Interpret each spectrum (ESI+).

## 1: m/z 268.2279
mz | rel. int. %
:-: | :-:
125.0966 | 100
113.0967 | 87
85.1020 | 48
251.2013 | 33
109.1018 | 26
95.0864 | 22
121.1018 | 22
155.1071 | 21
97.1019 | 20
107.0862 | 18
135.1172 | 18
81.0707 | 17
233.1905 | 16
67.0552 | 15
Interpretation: The ion is C16H30NO2+. CE 30.
Annotated peaks: m/z 67.0552 C5H7+ | m/z 81.0707 C6H9+ | m/z 85.1020 C6H13+ | m/z 95.0864 C7H11+ | m/z 97.1019 C7H13+ | m/z 107.0862 C8H11+ | m/z 109.1018 C8H13+ | m/z 113.0967 C7H13O+ | m/z 121.1018 C9H13+ | m/z 125.0966 C8H13O+ | m/z 135.1172 C10H15+ | m/z 155.1071 C9H15O2+ | m/z 233.1905 C16H25O+ (H2O + NH3 lost) | m/z 251.2013 C16H27O2+ (NH3 lost)

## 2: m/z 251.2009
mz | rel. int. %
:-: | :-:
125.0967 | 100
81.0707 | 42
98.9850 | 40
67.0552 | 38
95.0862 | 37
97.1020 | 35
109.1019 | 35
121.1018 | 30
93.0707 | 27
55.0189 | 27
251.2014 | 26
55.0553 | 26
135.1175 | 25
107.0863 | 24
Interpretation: The ion is C16H27O2+. Possibly an in-source product of scan 1. CE 30.
Annotated peaks: m/z 55.0189 C3H3O+ | m/z 55.0553 C4H7+ | m/z 67.0552 C5H7+ | m/z 81.0707 C6H9+ | m/z 93.0707 C7H9+ | m/z 95.0862 C7H11+ | m/z 97.1020 C7H13+ | m/z 107.0863 C8H11+ | m/z 109.1019 C8H13+ | m/z 121.1018 C9H13+ | m/z 125.0967 C8H13O+ | m/z 135.1175 C10H15+ | m/z 251.2014 C16H27O2+ (precursor)

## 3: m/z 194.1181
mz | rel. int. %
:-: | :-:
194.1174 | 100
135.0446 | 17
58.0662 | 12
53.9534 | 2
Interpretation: Ion C11H16NO2+, likely [M+H]+ of C11H15NO2; structure open. CE 30.
Ranked candidates for C11H15NO2 [M+H]+: 1,3-Benzodioxolylbutanamine, CCC(N)Cc1ccc2c(c1)OCO2 37% | 3-[[ethyl(methyl)amino]methyl]benzoic acid, CCN(C)Cc1cccc(C(=O)O)c1 6% | 4-[[ethyl(methyl)amino]methyl]benzoic acid, CCN(C)Cc1ccc(C(=O)O)cc1 3% | none of these 54%
Annotated peaks: m/z 58.0662 C3H8N+ | m/z 135.0446 C8H7O2+ (C3H9N lost) | m/z 194.1174 C11H16NO2+ (precursor)

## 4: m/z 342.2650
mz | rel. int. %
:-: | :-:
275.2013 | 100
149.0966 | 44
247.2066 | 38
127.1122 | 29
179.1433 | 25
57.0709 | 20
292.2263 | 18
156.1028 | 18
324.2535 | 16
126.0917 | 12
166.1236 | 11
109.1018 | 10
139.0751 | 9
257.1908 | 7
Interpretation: The ion is C19H36NO4+. CE 30.
Annotated peaks: m/z 57.0709 C4H9+ | m/z 109.1018 C8H13+ | m/z 126.0917 C7H12NO+ | m/z 127.1122 C8H15O+ | m/z 149.0966 C10H13O+ | m/z 156.1028 C8H14NO2+ | m/z 166.1236 C10H16NO+ | m/z 179.1433 C12H19O+ | m/z 247.2066 C17H27O+ (C2H9NO3 lost) | m/z 257.1908 C18H25O+ (CH11NO3 lost) | m/z 275.2013 C18H27O2+ (CH9NO2 lost)

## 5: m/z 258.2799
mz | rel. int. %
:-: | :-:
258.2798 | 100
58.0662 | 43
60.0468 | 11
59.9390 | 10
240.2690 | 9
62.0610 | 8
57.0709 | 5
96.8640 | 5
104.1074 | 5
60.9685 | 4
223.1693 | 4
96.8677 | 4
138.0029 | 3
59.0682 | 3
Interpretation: The ion is C16H36NO+. CE 30.
Annotated peaks: m/z 57.0709 C4H9+ | m/z 58.0662 C3H8N+ | m/z 62.0610 C2H8NO+ | m/z 104.1074 C5H14NO+ | m/z 240.2690 C16H34N+ (H2O lost) | m/z 258.2798 C16H36NO+ (precursor)

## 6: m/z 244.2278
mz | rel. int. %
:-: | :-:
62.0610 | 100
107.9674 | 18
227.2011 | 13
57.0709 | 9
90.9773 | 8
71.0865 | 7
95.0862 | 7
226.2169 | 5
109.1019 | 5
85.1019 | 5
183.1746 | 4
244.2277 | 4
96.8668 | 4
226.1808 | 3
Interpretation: N-acylethanolamine; NAE 12:0; C14H29NO2; [M+H]+. CE 30.
Annotated peaks: m/z 57.0709 C4H9+ | m/z 62.0610 C2H8NO+ | m/z 71.0865 C5H11+ | m/z 85.1019 C6H13+ | m/z 95.0862 C7H11+ | m/z 109.1019 C8H13+ | m/z 183.1746 C12H23O+ (C2H7NO lost) | m/z 226.2169 C14H28NO+ (H2O lost) | m/z 227.2011 C14H27O2+ (NH3 lost)

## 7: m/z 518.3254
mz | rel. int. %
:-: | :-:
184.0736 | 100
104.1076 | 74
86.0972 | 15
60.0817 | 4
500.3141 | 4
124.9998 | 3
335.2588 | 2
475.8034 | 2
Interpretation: Level 3: LPC 18:3 | C26H48NO7P | [M+H]+. CE 30.
Annotated peaks: m/z 60.0817 C3H10N+ | m/z 86.0972 C5H12N+ | m/z 104.1076 C5H14NO+ | m/z 184.0736 C5H15NO4P+

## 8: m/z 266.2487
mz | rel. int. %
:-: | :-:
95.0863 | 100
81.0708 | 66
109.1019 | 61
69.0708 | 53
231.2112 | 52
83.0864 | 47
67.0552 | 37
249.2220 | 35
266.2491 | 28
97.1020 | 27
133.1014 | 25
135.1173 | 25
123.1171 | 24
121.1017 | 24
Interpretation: The ion is C17H32NO+. CE 30.
Annotated peaks: m/z 67.0552 C5H7+ | m/z 69.0708 C5H9+ | m/z 81.0708 C6H9+ | m/z 83.0864 C6H11+ | m/z 95.0863 C7H11+ | m/z 97.1020 C7H13+ | m/z 109.1019 C8H13+ | m/z 121.1017 C9H13+ | m/z 123.1171 C9H15+ | m/z 133.1014 C10H13+ | m/z 135.1173 C10H15+ | m/z 231.2112 C17H27+ (H2O + NH3 lost) | m/z 249.2220 C17H29O+ (NH3 lost) | m/z 266.2491 C17H32NO+ (precursor)

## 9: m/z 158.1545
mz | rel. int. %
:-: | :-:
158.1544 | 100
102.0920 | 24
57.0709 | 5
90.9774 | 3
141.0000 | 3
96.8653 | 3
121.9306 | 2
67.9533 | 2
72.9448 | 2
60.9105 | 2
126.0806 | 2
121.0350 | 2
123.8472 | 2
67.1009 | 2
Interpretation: Ion C9H20NO+, likely [M+H]+ of C9H19NO; structure open. CE 30.
Ranked candidates for C9H19NO [M+H]+: N,N-dibutylformamide, CCCCN(C=O)CCCC 36% | N-tert-butyl-2,2-dimethylpropanamide, CC(C)(C)NC(=O)C(C)(C)C 9% | none of these 55%
Annotated peaks: m/z 57.0709 C4H9+ | m/z 102.0920 C5H12NO+ (C4H8 lost) | m/z 158.1544 C9H20NO+ (precursor)

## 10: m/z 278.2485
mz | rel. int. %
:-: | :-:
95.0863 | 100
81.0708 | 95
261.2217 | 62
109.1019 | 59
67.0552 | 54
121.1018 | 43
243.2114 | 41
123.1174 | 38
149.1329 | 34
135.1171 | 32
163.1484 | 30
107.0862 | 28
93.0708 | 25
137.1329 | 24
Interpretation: The ion is C18H32NO+. CE 30.
Annotated peaks: m/z 67.0552 C5H7+ | m/z 81.0708 C6H9+ | m/z 93.0708 C7H9+ | m/z 95.0863 C7H11+ | m/z 107.0862 C8H11+ | m/z 109.1019 C8H13+ | m/z 121.1018 C9H13+ | m/z 123.1174 C9H15+ | m/z 135.1171 C10H15+ | m/z 137.1329 C10H17+ | m/z 149.1329 C11H17+ | m/z 163.1484 C12H19+ | m/z 243.2114 C18H27+ (H2O + NH3 lost) | m/z 261.2217 C18H29O+ (NH3 lost)

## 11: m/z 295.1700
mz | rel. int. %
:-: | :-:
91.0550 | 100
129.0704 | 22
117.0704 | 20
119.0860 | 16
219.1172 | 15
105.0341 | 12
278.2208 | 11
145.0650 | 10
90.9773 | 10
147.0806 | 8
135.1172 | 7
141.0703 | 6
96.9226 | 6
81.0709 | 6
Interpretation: The ion is C20H23O2+. CE 30.
Annotated peaks: m/z 81.0709 C6H9+ | m/z 91.0550 C7H7+ | m/z 105.0341 C7H5O+ | m/z 117.0704 C9H9+ | m/z 119.0860 C9H11+ | m/z 129.0704 C10H9+ | m/z 135.1172 C10H15+ | m/z 141.0703 C11H9+ | m/z 145.0650 C10H9O+ | m/z 147.0806 C10H11O+ | m/z 219.1172 C17H15+ (C3H8O2 lost)

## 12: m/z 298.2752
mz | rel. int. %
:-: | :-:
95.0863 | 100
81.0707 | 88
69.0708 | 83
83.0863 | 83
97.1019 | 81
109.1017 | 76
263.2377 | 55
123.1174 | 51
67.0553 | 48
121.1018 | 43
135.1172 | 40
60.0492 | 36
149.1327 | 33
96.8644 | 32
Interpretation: The ion is C18H36NO2+. CE 30.
Annotated peaks: m/z 67.0553 C5H7+ | m/z 69.0708 C5H9+ | m/z 81.0707 C6H9+ | m/z 83.0863 C6H11+ | m/z 95.0863 C7H11+ | m/z 97.1019 C7H13+ | m/z 109.1017 C8H13+ | m/z 121.1018 C9H13+ | m/z 123.1174 C9H15+ | m/z 135.1172 C10H15+ | m/z 149.1327 C11H17+ | m/z 263.2377 C18H31O+ (H2O + NH3 lost)

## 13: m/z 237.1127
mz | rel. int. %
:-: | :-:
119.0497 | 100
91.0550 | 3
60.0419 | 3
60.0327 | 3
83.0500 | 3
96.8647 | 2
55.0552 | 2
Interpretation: The ion is C13H17O4+. Likely class: Benzene and substituted derivatives. CE 30.
Annotated peaks: m/z 119.0497 C8H7O+

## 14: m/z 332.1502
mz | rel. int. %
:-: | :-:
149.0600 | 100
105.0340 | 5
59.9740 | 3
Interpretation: C18H18O5, seen as [M+NH4]+; assigned to Diethylene glycol dibenzoate, O=C(OCCOCCOC(=O)c1ccccc1)c1ccccc1. Likely class: Benzene and substituted derivatives. CE 30.
Ranked candidates for C18H18O5 [M+NH4]+: Diethylene glycol dibenzoate, O=C(OCCOCCOC(=O)c1ccccc1)c1ccccc1 96% | none of these 4%
Annotated peaks: m/z 105.0340 C7H5O+ benzoyl | m/z 149.0600 C9H9O2+ (piece *CCOC(=O)c1ccccc1)

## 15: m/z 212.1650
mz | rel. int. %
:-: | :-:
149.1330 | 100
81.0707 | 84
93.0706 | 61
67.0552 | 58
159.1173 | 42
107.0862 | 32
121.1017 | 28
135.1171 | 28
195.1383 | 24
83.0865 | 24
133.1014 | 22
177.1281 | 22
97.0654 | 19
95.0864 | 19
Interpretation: The ion is C12H22NO2+. CE 30.
Annotated peaks: m/z 67.0552 C5H7+ | m/z 81.0707 C6H9+ | m/z 83.0865 C6H11+ | m/z 93.0706 C7H9+ | m/z 95.0864 C7H11+ | m/z 97.0654 C6H9O+ | m/z 107.0862 C8H11+ | m/z 121.1017 C9H13+ (C3H9NO2 lost) | m/z 133.1014 C10H13+ (C2H9NO2 lost) | m/z 135.1171 C10H15+ (C2H7NO2 lost) | m/z 149.1330 C11H17+ (CH5NO2 lost) | m/z 159.1173 C12H15+ (2 H2O + NH3 lost) | m/z 177.1281 C12H17O+ (H2O + NH3 lost) | m/z 195.1383 C12H19O2+ (NH3 lost)

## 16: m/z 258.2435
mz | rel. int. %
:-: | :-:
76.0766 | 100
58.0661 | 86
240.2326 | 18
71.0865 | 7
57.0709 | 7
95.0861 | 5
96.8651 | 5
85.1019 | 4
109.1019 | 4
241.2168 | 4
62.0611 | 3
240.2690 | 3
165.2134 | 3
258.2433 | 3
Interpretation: Ion C15H32NO2+, likely [M+H]+ of C15H31NO2; structure open. Likely class: Fatty Acyls. CE 30.
Ranked candidates for C15H31NO2 [M+H]+: Lauric isopropanolamide, CCCCCCCCCCCC(=O)NCC(C)O 30% | N-(3-hydroxypropyl)dodecanamide, CCCCCCCCCCCC(=O)NCCCO 3% | none of these 67%
Annotated peaks: m/z 57.0709 C4H9+ | m/z 58.0661 C3H8N+ | m/z 71.0865 C5H11+ | m/z 76.0766 C3H10NO+ | m/z 85.1019 C6H13+ | m/z 95.0861 C7H11+ | m/z 240.2326 C15H30NO+ (H2O lost) | m/z 258.2433 C15H32NO2+ (precursor)

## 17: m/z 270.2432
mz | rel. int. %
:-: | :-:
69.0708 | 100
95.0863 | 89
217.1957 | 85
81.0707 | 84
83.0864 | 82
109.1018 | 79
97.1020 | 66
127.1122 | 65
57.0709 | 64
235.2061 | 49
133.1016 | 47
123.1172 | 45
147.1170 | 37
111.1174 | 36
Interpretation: The ion is C16H32NO2+. CE 30.
Annotated peaks: m/z 57.0709 C4H9+ | m/z 69.0708 C5H9+ | m/z 81.0707 C6H9+ | m/z 83.0864 C6H11+ | m/z 95.0863 C7H11+ | m/z 97.1020 C7H13+ | m/z 109.1018 C8H13+ | m/z 111.1174 C8H15+ | m/z 123.1172 C9H15+ | m/z 127.1122 C8H15O+ | m/z 133.1016 C10H13+ | m/z 147.1170 C11H15+ | m/z 217.1957 C16H25+ (2 H2O + NH3 lost) | m/z 235.2061 C16H27O+ (H2O + NH3 lost)

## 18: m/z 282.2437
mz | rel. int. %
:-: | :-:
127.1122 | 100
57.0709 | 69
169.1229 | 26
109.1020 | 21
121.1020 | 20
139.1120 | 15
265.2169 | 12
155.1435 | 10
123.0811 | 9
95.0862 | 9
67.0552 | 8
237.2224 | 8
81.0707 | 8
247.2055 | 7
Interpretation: The ion is C17H32NO2+. CE 30.
Annotated peaks: m/z 57.0709 C4H9+ | m/z 67.0552 C5H7+ | m/z 81.0707 C6H9+ | m/z 95.0862 C7H11+ | m/z 109.1020 C8H13+ | m/z 121.1020 C9H13+ | m/z 123.0811 C8H11O+ | m/z 127.1122 C8H15O+ | m/z 139.1120 C9H15O+ | m/z 155.1435 C10H19O+ | m/z 169.1229 C10H17O2+ | m/z 237.2224 C16H29O+ (CH3NO lost) | m/z 265.2169 C17H29O2+ (NH3 lost)

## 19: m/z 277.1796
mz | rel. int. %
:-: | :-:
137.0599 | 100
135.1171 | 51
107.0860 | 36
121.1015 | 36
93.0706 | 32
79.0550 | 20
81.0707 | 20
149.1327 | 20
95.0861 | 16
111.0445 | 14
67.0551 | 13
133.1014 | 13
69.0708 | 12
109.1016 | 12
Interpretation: The ion is C17H25O3+. CE 30.
Annotated peaks: m/z 67.0551 C5H7+ | m/z 69.0708 C5H9+ | m/z 79.0550 C6H7+ | m/z 81.0707 C6H9+ | m/z 93.0706 C7H9+ | m/z 95.0861 C7H11+ | m/z 107.0860 C8H11+ | m/z 109.1016 C8H13+ | m/z 111.0445 C6H7O2+ | m/z 121.1015 C9H13+ | m/z 133.1014 C10H13+ | m/z 135.1171 C10H15+ | m/z 137.0599 C8H9O2+ | m/z 149.1327 C11H17+

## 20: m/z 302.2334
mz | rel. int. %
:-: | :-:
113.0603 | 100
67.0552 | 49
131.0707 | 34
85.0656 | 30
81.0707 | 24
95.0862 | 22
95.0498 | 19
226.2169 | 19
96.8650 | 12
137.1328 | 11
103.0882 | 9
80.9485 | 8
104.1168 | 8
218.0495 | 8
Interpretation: The ion is C16H32NO4+. CE 30.
Ranked candidates for C16H28O4 [M+NH4]+: CC(C)C1CCC(C)C2(C1)OC(=O)CC(C(C)(C)O)O2 12% | CC1CCC(C(C)C)C2(C1)OC(=O)CC(C(C)(C)O)O2 6% | none of these 82%
Annotated peaks: m/z 67.0552 C5H7+ | m/z 81.0707 C6H9+ | m/z 85.0656 C5H9O+ | m/z 95.0498 C6H7O+ | m/z 95.0862 C7H11+ | m/z 113.0603 C6H9O2+ | m/z 131.0707 C6H11O3+ | m/z 137.1328 C10H17+ | m/z 226.2169 C14H28NO+ (C2H4O3 lost)
